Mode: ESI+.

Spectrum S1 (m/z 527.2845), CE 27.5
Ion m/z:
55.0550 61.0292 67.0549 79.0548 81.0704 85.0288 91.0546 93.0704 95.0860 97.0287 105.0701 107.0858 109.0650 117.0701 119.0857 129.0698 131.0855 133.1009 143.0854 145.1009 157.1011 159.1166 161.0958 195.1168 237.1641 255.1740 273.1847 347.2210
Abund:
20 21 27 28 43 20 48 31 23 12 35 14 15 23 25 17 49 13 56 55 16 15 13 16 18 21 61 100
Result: Ion formula C27H43O10+; adduct and structure open.

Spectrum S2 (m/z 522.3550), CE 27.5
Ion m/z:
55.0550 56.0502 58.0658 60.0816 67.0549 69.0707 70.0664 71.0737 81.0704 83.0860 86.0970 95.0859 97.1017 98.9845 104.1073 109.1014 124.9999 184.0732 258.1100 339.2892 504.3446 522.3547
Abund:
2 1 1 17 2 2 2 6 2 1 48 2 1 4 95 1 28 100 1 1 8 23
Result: Fragments are those of a lysophosphatidylcholine. Mass fits LPC 18:1, C26H52NO7P, as [M+H]+.

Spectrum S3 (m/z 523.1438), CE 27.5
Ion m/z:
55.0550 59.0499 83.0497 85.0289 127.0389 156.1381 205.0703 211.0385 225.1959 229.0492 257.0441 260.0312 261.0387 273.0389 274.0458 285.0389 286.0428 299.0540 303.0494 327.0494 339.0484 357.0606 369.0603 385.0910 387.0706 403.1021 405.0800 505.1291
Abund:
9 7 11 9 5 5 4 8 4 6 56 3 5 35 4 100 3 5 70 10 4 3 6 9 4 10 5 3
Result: Fragments: 303.0494 C15H11O7+, 285.0389 C15H9O6+. Likely formula C24H26O13 ([M+H]+, ion C24H27O13+). Class: Benzopyrans.
Structure candidates for C24H26O13 [M+H]+, most likely first: CC(C)(O)CC(=O)OC1C(c2c(O)cc3oc4cc(O)c(O)cc4c(=O)c3c2O)OC(CO)C(O)C1O (in silico) 13% | none of these 87%

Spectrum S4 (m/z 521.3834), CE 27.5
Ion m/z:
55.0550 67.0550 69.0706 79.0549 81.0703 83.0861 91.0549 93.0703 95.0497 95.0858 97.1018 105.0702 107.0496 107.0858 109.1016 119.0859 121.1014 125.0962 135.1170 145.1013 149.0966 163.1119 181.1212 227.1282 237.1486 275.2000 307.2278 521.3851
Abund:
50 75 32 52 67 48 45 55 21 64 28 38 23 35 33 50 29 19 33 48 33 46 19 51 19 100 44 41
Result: Main product ions: 275.2000 C18H27O2+, 95.0858 C7H11+, 93.0703 C7H9+, 81.0703 C6H9+, 79.0549 C6H7+, 67.0550 C5H7+. Ion formula C31H53O6+; adduct and structure open.

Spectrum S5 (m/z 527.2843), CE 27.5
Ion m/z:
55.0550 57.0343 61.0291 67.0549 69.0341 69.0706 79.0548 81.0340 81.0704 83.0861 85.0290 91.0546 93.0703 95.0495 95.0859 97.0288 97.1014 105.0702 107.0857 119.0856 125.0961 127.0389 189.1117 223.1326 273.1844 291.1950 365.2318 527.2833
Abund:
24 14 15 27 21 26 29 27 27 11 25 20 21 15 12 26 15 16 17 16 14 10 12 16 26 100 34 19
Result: Fragments: 365.2318 C21H33O5+, 291.1950 C18H27O3+, 79.0548 C6H7+. Ion formula C27H43O10+; adduct and structure open.

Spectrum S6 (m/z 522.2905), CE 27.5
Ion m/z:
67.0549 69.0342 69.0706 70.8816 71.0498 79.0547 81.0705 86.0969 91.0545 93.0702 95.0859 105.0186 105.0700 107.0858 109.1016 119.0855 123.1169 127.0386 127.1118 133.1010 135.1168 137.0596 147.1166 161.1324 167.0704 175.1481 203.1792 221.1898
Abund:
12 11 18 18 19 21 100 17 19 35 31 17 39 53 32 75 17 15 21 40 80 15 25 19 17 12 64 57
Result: Likely formula C24H40O11 ([M+NH4]+, ion C24H44NO11+).

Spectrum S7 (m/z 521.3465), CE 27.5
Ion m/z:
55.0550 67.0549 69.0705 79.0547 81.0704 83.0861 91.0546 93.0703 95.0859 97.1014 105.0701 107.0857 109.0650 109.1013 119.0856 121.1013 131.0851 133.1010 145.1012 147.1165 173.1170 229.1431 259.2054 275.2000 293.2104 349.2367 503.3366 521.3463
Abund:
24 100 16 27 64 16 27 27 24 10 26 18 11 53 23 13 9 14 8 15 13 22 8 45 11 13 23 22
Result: Ion formula C30H49O7+; adduct and structure open.

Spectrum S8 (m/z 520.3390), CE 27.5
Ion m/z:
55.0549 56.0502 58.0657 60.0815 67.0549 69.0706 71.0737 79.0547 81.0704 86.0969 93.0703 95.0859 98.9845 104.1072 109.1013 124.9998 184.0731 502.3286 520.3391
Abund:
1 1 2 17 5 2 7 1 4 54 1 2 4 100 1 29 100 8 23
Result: Fragments: 502.3286 C26H49NO6P+, 184.0731 C5H15NO4P+, 124.9998 C2H6O4P+, 104.1072 C5H14NO+, 86.0969 C5H12N+, 60.0815 C3H10N+. LPC 18:2, C26H50NO7P, [M+H]+; lysophosphatidylcholine by its class-specific fragments.

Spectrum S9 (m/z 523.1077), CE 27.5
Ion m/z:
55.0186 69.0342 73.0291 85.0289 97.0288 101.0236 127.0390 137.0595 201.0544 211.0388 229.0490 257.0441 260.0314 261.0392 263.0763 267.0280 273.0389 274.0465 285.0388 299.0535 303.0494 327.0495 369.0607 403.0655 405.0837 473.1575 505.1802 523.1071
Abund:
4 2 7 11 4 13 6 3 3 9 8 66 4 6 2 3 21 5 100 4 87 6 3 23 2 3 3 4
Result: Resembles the [M+H]+ spectrum of 2'-O-Acetylmangiferin (CC(=O)OC1C(c2c(O)cc3oc4cc(O)c(O)cc4c(=O)c3c2O)OC(CO)C(O)C1O, m/z 465.1028); the precursor differs by +C2H2O2. Likely C23H22O14, observed as [M+H]+. The link is tentative. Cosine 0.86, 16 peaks.

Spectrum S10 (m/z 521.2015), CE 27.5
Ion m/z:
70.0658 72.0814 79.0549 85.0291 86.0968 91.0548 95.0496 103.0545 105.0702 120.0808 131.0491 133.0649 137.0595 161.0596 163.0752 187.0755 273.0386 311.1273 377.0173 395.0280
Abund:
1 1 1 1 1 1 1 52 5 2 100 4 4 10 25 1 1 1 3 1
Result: Ion formula C26H33O11+; adduct and structure open.

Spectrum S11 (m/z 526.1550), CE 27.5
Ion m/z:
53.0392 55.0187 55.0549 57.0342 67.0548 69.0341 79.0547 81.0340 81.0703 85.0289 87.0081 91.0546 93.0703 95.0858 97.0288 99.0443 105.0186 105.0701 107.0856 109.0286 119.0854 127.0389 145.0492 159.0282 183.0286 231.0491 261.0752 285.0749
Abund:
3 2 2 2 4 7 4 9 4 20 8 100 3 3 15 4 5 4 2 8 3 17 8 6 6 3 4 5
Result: Peaks explained: 91.0546 C7H7+, 85.0289 C4H5O2+. Likely formula C23H24O13 ([M+NH4]+, ion C23H28NO13+).

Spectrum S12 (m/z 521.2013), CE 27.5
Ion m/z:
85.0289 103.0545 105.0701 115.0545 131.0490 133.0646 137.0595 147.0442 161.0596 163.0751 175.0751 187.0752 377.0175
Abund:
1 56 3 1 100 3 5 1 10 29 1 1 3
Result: Ion formula C26H33O11+; adduct and structure open.

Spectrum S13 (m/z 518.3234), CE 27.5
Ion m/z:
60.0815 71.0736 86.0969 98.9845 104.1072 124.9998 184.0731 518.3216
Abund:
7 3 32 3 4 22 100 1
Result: [M+H]+ of LPC 18:3, C26H48NO7P (rule-based lipid annotation).

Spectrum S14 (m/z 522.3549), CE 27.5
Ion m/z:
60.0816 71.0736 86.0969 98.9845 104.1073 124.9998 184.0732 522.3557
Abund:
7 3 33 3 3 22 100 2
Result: Main product ions: 184.0732 C5H15NO4P+, 124.9998 C2H6O4P+, 86.0969 C5H12N+, 60.0816 C3H10N+. LPC 18:1, C26H52NO7P, [M+H]+; lysophosphatidylcholine by its class-specific fragments.

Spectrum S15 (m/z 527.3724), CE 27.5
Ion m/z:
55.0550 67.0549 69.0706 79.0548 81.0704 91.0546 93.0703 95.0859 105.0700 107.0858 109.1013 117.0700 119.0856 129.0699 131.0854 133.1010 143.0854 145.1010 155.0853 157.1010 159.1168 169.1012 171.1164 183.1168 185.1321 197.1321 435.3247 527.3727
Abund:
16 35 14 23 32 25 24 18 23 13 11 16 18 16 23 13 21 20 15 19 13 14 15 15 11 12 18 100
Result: Ion formula C33H51O5+; adduct and structure open.

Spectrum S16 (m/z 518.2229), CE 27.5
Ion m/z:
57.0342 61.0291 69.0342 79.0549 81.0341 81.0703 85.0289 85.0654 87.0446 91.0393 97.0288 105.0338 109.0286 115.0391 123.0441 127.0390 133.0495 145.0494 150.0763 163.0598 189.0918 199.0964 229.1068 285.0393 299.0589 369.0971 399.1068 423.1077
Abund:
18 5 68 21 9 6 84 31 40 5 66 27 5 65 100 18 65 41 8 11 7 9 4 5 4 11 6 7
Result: Likely formula C23H32O12 ([M+NH4]+, ion C23H36NO12+).

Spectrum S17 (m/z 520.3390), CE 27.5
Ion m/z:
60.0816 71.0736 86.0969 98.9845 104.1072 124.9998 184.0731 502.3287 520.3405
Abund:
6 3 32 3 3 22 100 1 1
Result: Fragment formulas: 184.0731 C5H15NO4P+, 124.9998 C2H6O4P+, 86.0969 C5H12N+, 60.0816 C3H10N+. lysophosphatidylcholine; LPC 18:2; C26H50NO7P; [M+H]+.

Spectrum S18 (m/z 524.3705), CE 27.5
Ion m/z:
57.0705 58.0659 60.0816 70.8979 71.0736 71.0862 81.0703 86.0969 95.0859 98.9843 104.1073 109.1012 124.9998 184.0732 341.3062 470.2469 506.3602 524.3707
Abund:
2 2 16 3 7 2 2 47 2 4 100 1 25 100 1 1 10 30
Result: lysophosphatidylcholine; LPC 18:0; C26H54NO7P; [M+H]+.

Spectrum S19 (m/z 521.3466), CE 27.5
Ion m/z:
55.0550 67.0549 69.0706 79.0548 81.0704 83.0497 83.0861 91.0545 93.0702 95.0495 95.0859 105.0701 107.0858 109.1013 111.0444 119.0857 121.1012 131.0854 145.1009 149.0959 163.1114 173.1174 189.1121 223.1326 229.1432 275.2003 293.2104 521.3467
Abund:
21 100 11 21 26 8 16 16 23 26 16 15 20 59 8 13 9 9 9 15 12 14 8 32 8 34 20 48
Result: Fragment formulas: 275.2003 C18H27O2+, 223.1326 C13H19O3+, 109.1013 C8H13+, 95.0495 C6H7O+, 81.0704 C6H9+, 67.0549 C5H7+. Ion formula C30H49O7+; adduct and structure open.

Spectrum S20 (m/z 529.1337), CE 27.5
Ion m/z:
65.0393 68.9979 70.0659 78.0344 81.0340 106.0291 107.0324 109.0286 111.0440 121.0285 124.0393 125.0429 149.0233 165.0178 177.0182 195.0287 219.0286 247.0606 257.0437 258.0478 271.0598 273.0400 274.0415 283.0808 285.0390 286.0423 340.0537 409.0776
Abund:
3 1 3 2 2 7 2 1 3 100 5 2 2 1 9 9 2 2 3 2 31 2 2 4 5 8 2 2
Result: Level 3: C26H24O12 | [M+H]+ | 3-[2-O-(4-Hydroxybenzoyl)-beta-D-glucopyranosyl]-2,4,4',6-tetrahydroxybenzophenone or isomer | c1(C(=O)OC2C(c3c(O)cc(O)c(C(=O)c4ccc(O)cc4)c3O)OC(CO)C(O)C2O)ccc(O)cc1. Compound class: Organooxygen compounds. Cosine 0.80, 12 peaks.

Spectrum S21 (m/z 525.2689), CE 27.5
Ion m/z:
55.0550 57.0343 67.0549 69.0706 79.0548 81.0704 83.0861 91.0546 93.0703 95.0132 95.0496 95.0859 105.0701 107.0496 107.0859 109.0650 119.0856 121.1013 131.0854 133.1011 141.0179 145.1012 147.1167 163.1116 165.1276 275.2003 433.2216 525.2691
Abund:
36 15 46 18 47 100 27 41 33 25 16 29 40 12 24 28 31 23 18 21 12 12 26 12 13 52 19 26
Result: Fragment formulas: 91.0546 C7H7+, 81.0704 C6H9+, 79.0548 C6H7+, 67.0549 C5H7+. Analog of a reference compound (C=C1CCC2C(C)(COC3OC(COC(=O)CC(=O)O)C(O)C(O)C3O)CCCC2(C)C1CCC1=CCOC1=O); mass difference -42.0106, -C2H2O. So [M+H]+ of C27H40O10. Treat the relationship as a lead only.

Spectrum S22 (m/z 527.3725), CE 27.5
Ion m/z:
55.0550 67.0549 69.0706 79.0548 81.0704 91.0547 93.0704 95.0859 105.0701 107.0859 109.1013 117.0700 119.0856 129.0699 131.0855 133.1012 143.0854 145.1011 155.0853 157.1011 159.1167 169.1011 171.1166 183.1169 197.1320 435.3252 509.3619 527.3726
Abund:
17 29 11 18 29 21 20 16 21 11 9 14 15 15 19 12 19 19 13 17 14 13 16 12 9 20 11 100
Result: Ion formula C33H51O5+; adduct and structure open.

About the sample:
Source given for the study: Bombax ceiba
Mass spectrometer: Q Exactive
Project: Reference metabolome of Bombax ceiba, several tissues, redundant spectra removed
